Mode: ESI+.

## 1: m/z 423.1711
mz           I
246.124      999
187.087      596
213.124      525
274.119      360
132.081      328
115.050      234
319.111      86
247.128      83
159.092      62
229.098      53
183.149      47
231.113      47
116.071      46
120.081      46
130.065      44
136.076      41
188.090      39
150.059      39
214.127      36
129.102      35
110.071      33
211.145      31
Ion C19H27N4O5S+, likely [M+H]+ of C19H26N4O5S; structure open. Confidence 1.00. RT 2.8 min.
Structure candidates for C19H26N4O5S [M+H]+, most likely first: CSCCC(NC(=O)C(Cc1c[nH]c2ccccc12)NC(=O)C(N)CO)C(=O)O: 42%; not listed: 58%
Peak formulas, by exact mass: 115.050 C4H7N2O2+; 116.071 C5H10NO2+; 120.081 C8H10N+; 130.065 C9H8N+; 132.081 C9H10N+; 136.076 C8H10NO+; 159.092 C10H11N2+; 183.149 C10H19N2O+; 187.087 C11H11N2O+; 213.124 C10H17N2O3+; 231.113 C13H15N2O2+; 246.124 C13H16N3O2+; 274.119 C14H16N3O3+; 319.111 C16H19N2O3S+

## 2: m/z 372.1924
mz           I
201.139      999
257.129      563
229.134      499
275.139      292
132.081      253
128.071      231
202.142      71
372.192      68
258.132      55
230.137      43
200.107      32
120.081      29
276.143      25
Ion C20H26N3O4+, likely [M+H]+ of C20H25N3O4; structure open. Class: Carboxylic acids and derivatives. Confidence 0.98. RT 2.8 min.
Peak formulas, by exact mass: 128.071 C6H10NO2+; 132.081 C9H10N+; 201.139 C13H17N2+; 229.134 C14H17N2O+; 257.129 C15H17N2O2+; 275.139 C15H19N2O3+ (C5H7NO lost); 372.192 C20H26N3O4+ precursor

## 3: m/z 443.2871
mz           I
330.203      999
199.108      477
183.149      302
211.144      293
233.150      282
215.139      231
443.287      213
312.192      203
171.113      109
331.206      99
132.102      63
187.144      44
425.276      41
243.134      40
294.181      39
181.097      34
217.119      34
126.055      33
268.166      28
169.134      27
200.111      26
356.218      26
Ion C21H39N4O6+, likely [M+H]+ of C21H38N4O6; structure open. Class: Polypeptides. Confidence 1.00. RT 2.8 min.
Peak formulas, by exact mass: 132.102 C6H14NO2+; 171.113 C8H15N2O2+; 183.149 C10H19N2O+; 187.144 C9H19N2O2+; 199.108 C9H15N2O3+; 211.144 C11H19N2O2+; 215.139 C10H19N2O3+; 233.150 C10H21N2O4+; 243.134 C11H19N2O4+; 312.192 C15H26N3O4+; 330.203 C15H28N3O5+; 425.276 C21H37N4O5+ (H2O lost); 443.287 C21H39N4O6+ precursor

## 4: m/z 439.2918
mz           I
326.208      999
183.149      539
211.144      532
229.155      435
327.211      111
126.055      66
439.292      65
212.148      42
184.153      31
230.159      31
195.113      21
Ion C22H39N4O5+, likely [M+H]+ of C22H38N4O5; structure open. Class: Polypeptides. Confidence 1.00. RT 2.9 min.
Structure candidates for C22H38N4O5 [M+H]+, most likely first: CC(C)CC(N)C(=O)N1CCCC1C(=O)N1CCCC1C(=O)NC(CC(C)C)C(=O)O: 9%; CCC(C)C(N)C(=O)N1CCCC1C(=O)N1CCCC1C(=O)NC(CC(C)C)C(=O)O (in silico): 7%; CCC(C)C(NC(=O)C1CCCN1C(=O)C1CCCN1C(=O)C(N)CC(C)C)C(=O)O (in silico): 4%; CCC(C)C(N)C(=O)N1CCCC1C(=O)N1CCCC1C(=O)NC(C(=O)O)C(C)CC (in silico): 4%; not listed: 76%
Peak formulas, by exact mass: 126.055 C6H8NO2+; 183.149 C10H19N2O+; 211.144 C11H19N2O2+; 229.155 C11H21N2O3+; 326.208 C16H28N3O4+; 439.292 C22H39N4O5+ precursor

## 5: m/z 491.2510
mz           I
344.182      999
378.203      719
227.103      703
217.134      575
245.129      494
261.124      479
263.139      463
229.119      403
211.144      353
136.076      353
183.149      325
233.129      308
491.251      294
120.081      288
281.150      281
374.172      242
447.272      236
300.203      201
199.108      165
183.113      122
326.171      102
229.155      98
Ion C24H35N4O7+, likely [M+H]+ of C24H34N4O7; structure open. Confidence 0.97. RT 2.9 min.
Peak formulas, by exact mass: 120.081 C8H10N+; 136.076 C8H10NO+; 183.113 C9H15N2O2+; 183.149 C10H19N2O+; 199.108 C9H15N2O3+; 211.144 C11H19N2O2+; 217.134 C13H17N2O+; 227.103 C10H15N2O4+; 229.119 C10H17N2O4+; 229.155 C11H21N2O3+; 233.129 C13H17N2O2+; 245.129 C14H17N2O2+; 261.124 C14H17N2O3+; 263.139 C14H19N2O3+; 281.150 C14H21N2O4+; 326.171 C15H24N3O5+; 344.182 C15H26N3O6+; 374.172 C19H24N3O5+; 378.203 C19H28N3O5+; 491.251 C24H35N4O7+ precursor

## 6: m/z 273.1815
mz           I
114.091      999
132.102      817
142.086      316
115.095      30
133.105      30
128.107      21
Ion C13H25N2O4+, likely [M+H]+ of C13H24N2O4; structure open. Class: Carboxylic acids and derivatives. Confidence 1.00. RT 2.9 min.
Peak formulas, by exact mass: 114.091 C6H12NO+; 132.102 C6H14NO2+; 142.086 C7H12NO2+

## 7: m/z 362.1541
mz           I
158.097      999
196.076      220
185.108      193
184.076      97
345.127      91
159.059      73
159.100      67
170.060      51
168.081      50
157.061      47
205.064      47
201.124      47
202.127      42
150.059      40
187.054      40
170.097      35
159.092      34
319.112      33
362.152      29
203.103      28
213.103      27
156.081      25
Ion C18H24N3O3S+, likely [M+H]+ of C18H23N3O3S; structure open. Class: Carboxylic acids and derivatives. Confidence 0.99. RT 2.9 min.
Structure candidates for C18H23N3O3S [M+H]+, most likely first: CSCCC(NC(=O)C1Cc2c([nH]c3ccccc23)C(C)N1)C(=O)O (in silico): 18%; not listed: 82%
Peak formulas, by exact mass: 150.059 C5H12NO2S+; 157.061 C6H9N2O3+; 158.097 C11H12N+; 159.059 C6H11N2OS+; 185.108 C12H13N2+; 201.124 C9H17N2O3+; 345.127 C18H21N2O3S+ (NH3 lost); 362.152 C18H24N3O3S+ precursor

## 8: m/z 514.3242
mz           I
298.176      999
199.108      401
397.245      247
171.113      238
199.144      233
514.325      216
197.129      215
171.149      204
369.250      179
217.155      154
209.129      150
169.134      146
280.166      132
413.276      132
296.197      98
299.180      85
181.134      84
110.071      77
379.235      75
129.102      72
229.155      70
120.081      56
Ion C24H44N5O7+, likely [M+H]+ of C24H43N5O7; structure open. Class: Polypeptides. Confidence 0.96. RT 2.9 min.
Structure candidates for C24H43N5O7 [M+H]+, most likely first: CC(C)C(NC(=O)C(NC(=O)C(NC(=O)C1CCCN1C(=O)C(N)C(C)O)C(C)C)C(C)C)C(=O)O (in silico): 11%; not listed: 89%
Peak formulas, by exact mass: 110.071 C5H8N3+; 120.081 C8H10N+; 169.134 C9H17N2O+; 171.113 C8H15N2O2+; 171.149 C9H19N2O+; 181.134 C10H17N2O+; 197.129 C10H17N2O2+; 199.108 C9H15N2O3+; 199.144 C10H19N2O2+; 209.129 C11H17N2O2+; 217.155 C10H21N2O3+; 229.155 C11H21N2O3+; 280.166 C14H22N3O3+; 296.197 C15H26N3O3+; 298.176 C14H24N3O4+; 369.250 C18H33N4O4+; 379.235 C19H31N4O4+; 397.245 C19H33N4O5+; 413.276 C20H37N4O5+; 514.325 C24H44N5O7+ precursor

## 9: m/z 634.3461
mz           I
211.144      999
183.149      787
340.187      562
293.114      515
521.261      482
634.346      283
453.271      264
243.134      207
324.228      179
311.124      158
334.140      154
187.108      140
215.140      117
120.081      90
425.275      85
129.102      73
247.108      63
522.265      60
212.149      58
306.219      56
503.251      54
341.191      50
Ion C31H48N5O9+, likely [M+H]+ of C31H47N5O9; structure open. Class: Polypeptides. Confidence 0.95. RT 2.9 min.
Peak formulas, by exact mass: 120.081 C8H10N+; 183.149 C10H19N2O+; 187.108 C8H15N2O3+; 211.144 C11H19N2O2+; 215.140 C10H19N2O3+; 243.134 C11H19N2O4+; 247.108 C13H15N2O3+; 293.114 C14H17N2O5+; 306.219 C17H28N3O2+; 311.124 C14H19N2O6+; 324.228 C17H30N3O3+; 334.140 C16H20N3O5+; 340.187 C16H26N3O5+; 453.271 C22H37N4O6+; 503.251 C25H35N4O7+; 521.261 C25H37N4O8+; 634.346 C31H48N5O9+ precursor

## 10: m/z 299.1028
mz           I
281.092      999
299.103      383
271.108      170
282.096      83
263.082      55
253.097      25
Ion C16H15N2O4+, likely [M+H]+ of C16H14N2O4; structure open. Confidence 0.96. RT 2.9 min.
Structure candidates for C16H14N2O4 [M+H]+, most likely first: O=C(O)CCCc1nc(C(=O)O)cc2c1[nH]c1ccccc12 (in silico): 17%; not listed: 83%
Peak formulas, by exact mass: 263.082 C16H11N2O2+ (2 H2O lost); 271.108 C15H15N2O3+ (CO lost); 281.092 C16H13N2O3+ (H2O lost); 299.103 C16H15N2O4+ precursor

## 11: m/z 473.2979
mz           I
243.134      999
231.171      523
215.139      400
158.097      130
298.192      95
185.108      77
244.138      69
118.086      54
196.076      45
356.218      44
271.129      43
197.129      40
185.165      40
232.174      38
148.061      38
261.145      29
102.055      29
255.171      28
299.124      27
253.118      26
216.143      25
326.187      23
Ion C22H41N4O7+, likely [M+H]+ of C22H40N4O7; structure open. Confidence 0.99. RT 2.9 min.
Peak formulas, by exact mass: 118.086 C5H12NO2+; 158.097 C11H12N+; 185.108 C12H13N2+; 196.076 C13H10NO+; 197.129 C10H17N2O2+; 215.139 C10H19N2O3+; 231.171 C11H23N2O3+; 243.134 C11H19N2O4+; 271.129 C12H19N2O5+; 356.218 C17H30N3O5+

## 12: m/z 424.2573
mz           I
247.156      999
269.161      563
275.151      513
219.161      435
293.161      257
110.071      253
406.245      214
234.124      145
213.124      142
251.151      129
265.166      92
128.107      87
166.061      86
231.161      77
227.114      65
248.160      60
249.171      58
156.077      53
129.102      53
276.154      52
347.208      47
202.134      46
Ion C20H34N5O5+, likely [M+H]+ of C20H33N5O5; structure open. Class: Polypeptides. Confidence 0.95. RT 3.0 min.
Peak formulas, by exact mass: 110.071 C5H8N3+; 128.107 C7H14NO+; 156.077 C6H10N3O2+; 166.061 C7H8N3O2+; 202.134 C12H16N3+; 213.124 C10H17N2O3+; 219.161 C12H19N4+; 227.114 C9H15N4O3+; 231.161 C13H19N4+; 234.124 C12H16N3O2+; 247.156 C13H19N4O+; 249.171 C13H21N4O+; 251.151 C12H19N4O2+; 265.166 C13H21N4O2+; 269.161 C12H21N4O3+; 275.151 C14H19N4O2+; 293.161 C14H21N4O3+; 347.208 C18H27N4O3+ (C2H7NO2 lost); 406.245 C20H32N5O4+ (H2O lost)

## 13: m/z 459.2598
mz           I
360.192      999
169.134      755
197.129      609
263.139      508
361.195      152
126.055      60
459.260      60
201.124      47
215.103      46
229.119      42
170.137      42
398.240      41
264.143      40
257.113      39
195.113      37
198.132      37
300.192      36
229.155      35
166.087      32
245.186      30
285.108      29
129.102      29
Ion C24H35N4O5+, likely [M+H]+ of C24H34N4O5; structure open. Confidence 0.97. RT 3.0 min.
Structure candidates for C24H34N4O5 [M+H]+, most likely first: CC(C)C(N)C(=O)N1CCCC1C(=O)N1CCCC1C(=O)NC(Cc1ccccc1)C(=O)O (in silico): 23%; not listed: 77%
Peak formulas, by exact mass: 126.055 C6H8NO2+; 169.134 C9H17N2O+; 197.129 C10H17N2O2+; 201.124 C9H17N2O3+; 215.103 C9H15N2O4+; 229.119 C10H17N2O4+; 263.139 C14H19N2O3+; 360.192 C19H26N3O4+ (C5H9NO lost); 459.260 C24H35N4O5+ precursor

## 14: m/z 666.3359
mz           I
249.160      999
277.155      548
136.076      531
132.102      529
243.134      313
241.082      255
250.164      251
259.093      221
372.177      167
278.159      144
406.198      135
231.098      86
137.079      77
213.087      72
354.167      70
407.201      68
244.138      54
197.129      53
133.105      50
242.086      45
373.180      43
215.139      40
Ion C31H48N5O11+, likely [M+H]+ of C31H47N5O11; structure open. Class: Polypeptides. Confidence 0.97. RT 3.0 min.
Peak formulas, by exact mass: 132.102 C6H14NO2+; 136.076 C8H10NO+; 197.129 C10H17N2O2+; 213.087 C9H13N2O4+; 231.098 C9H15N2O5+; 241.082 C10H13N2O5+; 243.134 C11H19N2O4+; 249.160 C14H21N2O2+; 259.093 C10H15N2O6+; 277.155 C15H21N2O3+; 354.167 C16H24N3O6+; 372.177 C16H26N3O7+; 406.198 C20H28N3O6+

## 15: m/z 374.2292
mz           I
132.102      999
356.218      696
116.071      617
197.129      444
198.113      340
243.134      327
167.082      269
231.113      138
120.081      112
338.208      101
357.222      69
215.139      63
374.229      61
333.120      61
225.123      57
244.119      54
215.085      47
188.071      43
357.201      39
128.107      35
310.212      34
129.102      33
Ion C17H32N3O6+, likely [M+H]+ of C17H31N3O6; structure open. Class: Carboxylic acids and derivatives. Confidence 0.99. RT 3.0 min.
Structure candidates for C17H31N3O6 [M+H]+, most likely first: CC(C)CC(NC(=O)C(CC(C)C)NC(=O)CCC(N)C(=O)O)C(=O)O: 8%; CCC(C)C(NC(=O)C(N)CCC(=O)NC(CC(C)C)C(=O)O)C(=O)O (in silico): 4%; CC(C)CC(NC(=O)CCC(N)C(=O)NC(CC(C)C)C(=O)O)C(=O)O (in silico): 4%; not listed: 84%
Peak formulas, by exact mass: 116.071 C5H10NO2+; 120.081 C8H10N+; 132.102 C6H14NO2+; 167.082 C8H11N2O2+; 188.071 C11H10NO2+; 197.129 C10H17N2O2+; 198.113 C10H16NO3+; 215.139 C10H19N2O3+; 225.123 C11H17N2O3+; 243.134 C11H19N2O4+; 244.119 C11H18NO5+; 338.208 C17H28N3O4+ (2 H2O lost); 356.218 C17H30N3O5+ (H2O lost); 374.229 C17H32N3O6+ precursor

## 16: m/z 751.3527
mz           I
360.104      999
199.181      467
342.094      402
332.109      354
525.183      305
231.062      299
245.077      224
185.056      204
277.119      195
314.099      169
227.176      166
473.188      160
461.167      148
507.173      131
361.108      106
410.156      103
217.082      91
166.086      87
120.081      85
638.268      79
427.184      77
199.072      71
Ion C34H51N6O13+, likely [M+H]+ of C34H50N6O13; structure open. Confidence 0.90. RT 3.0 min.
Peak formulas, by exact mass: 120.081 C8H10N+; 166.086 C9H12NO2+; 185.056 C7H9N2O4+; 199.181 C11H23N2O+; 217.082 C8H13N2O5+; 227.176 C12H23N2O2+; 231.062 C8H11N2O6+; 245.077 C9H13N2O6+; 277.119 C14H17N2O4+; 314.099 C12H16N3O7+; 332.109 C12H18N3O8+; 342.094 C13H16N3O8+; 360.104 C13H18N3O9+; 410.156 C18H24N3O8+; 427.184 C18H27N4O8+; 473.188 C19H29N4O10+; 507.173 C22H27N4O10+; 525.183 C22H29N4O11+; 638.268 C28H40N5O12+

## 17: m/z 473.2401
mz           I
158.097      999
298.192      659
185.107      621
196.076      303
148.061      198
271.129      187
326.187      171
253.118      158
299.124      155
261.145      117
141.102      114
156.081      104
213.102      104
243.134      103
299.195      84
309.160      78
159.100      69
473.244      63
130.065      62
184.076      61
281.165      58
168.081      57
Ion C24H33N4O6+, likely [M+H]+ of C24H32N4O6; structure open. Confidence 0.98. RT 3.0 min.
Peak formulas, by exact mass: 130.065 C9H8N+; 141.102 C7H13N2O+; 148.061 C5H10NO4+; 156.081 C11H10N+; 158.097 C11H12N+; 168.081 C12H10N+; 184.076 C12H10NO+; 185.107 C12H13N2+; 196.076 C13H10NO+; 213.102 C13H13N2O+; 243.134 C11H19N2O4+; 253.118 C12H17N2O4+; 261.145 C11H21N2O5+; 271.129 C12H19N2O5+; 281.165 C18H21N2O+; 298.192 C18H24N3O+; 299.124 C13H19N2O6+; 309.160 C19H21N2O2+; 326.187 C19H24N3O2+; 473.244 C24H33N4O6+ precursor

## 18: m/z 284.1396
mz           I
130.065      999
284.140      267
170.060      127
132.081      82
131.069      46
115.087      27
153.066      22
C16H17N3O2, seen as [M+H]+. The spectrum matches cyclo(L-Trp-L-Pro), C1CC2C(=O)NC(Cc3c[nH]c4ccccc34)C(=O)N2C1 (MSI level 2). Regioisomers cannot be ruled out by MS2. RT 3.1 min.
Peak formulas, by exact mass: 115.087 C5H11N2O+; 130.065 C9H8N+ indolylmethyl (quinolinium); 132.081 C9H10N+ (piece *Cc1c[nH]c2ccccc12); 153.066 C7H9N2O2+ (piece *C1NC(=O)C2CCCN2C1=O); 170.060 C11H8NO+; 284.140 C16H18N3O2+ precursor

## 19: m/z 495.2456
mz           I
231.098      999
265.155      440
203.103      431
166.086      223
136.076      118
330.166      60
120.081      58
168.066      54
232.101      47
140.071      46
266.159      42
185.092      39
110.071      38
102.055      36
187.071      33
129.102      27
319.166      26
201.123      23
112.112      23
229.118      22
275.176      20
Ion C23H35N4O8+, likely [M+H]+ of C23H34N4O8; structure open. Confidence 0.98. RT 3.1 min.
Structure candidates for C23H34N4O8 [M+H]+, most likely first: CC(C)C(NC(=O)C(CCC(=O)O)NC(=O)C(N)C(C)O)C(=O)NC(Cc1ccccc1)C(=O)O (in silico): 17%; not listed: 83%
Peak formulas, by exact mass: 120.081 C8H10N+; 136.076 C8H10NO+; 140.071 C7H10NO2+; 166.086 C9H12NO2+; 168.066 C8H10NO3+; 203.103 C8H15N2O4+; 231.098 C9H15N2O5+; 265.155 C14H21N2O3+; 330.166 C14H24N3O6+

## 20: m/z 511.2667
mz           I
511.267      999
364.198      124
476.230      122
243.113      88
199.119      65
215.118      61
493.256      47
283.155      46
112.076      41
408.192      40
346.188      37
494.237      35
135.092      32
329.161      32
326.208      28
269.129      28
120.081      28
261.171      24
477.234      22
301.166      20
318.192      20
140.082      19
Ion C26H35N6O5+, likely [M+H]+ of C26H34N6O5; structure open. Class: Polypeptides. Confidence 0.99. RT 3.2 min.
Peak formulas, by exact mass: 112.076 C6H10NO+; 120.081 C8H10N+; 135.092 C8H11N2+; 140.082 C6H10N3O+; 199.119 C8H15N4O2+; 215.118 C13H15N2O+; 243.113 C14H15N2O2+; 261.171 C14H21N4O+; 269.129 C16H17N2O2+; 301.166 C16H21N4O2+; 318.192 C16H24N5O2+; 326.208 C16H28N3O4+; 329.161 C17H21N4O3+; 346.188 C17H24N5O3+; 364.198 C17H26N5O4+; 408.192 C23H26N3O4+; 476.230 C26H30N5O4+ (H2O + NH3 lost); 493.256 C26H33N6O4+ (H2O lost); 511.267 C26H35N6O5+ precursor

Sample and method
Species: Mycobacterium sp. BK558
MS platform: Q Exactive
Preparation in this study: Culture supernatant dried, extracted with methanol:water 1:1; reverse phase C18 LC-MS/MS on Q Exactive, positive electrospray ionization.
Extract: methanol-water (1:1)
Medium: R2A
Material: culture supernatant
Method: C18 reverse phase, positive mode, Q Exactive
Strain: Mycobacterium sp. BK558
Study: Populus trees 153 microbial isolates
MassIVE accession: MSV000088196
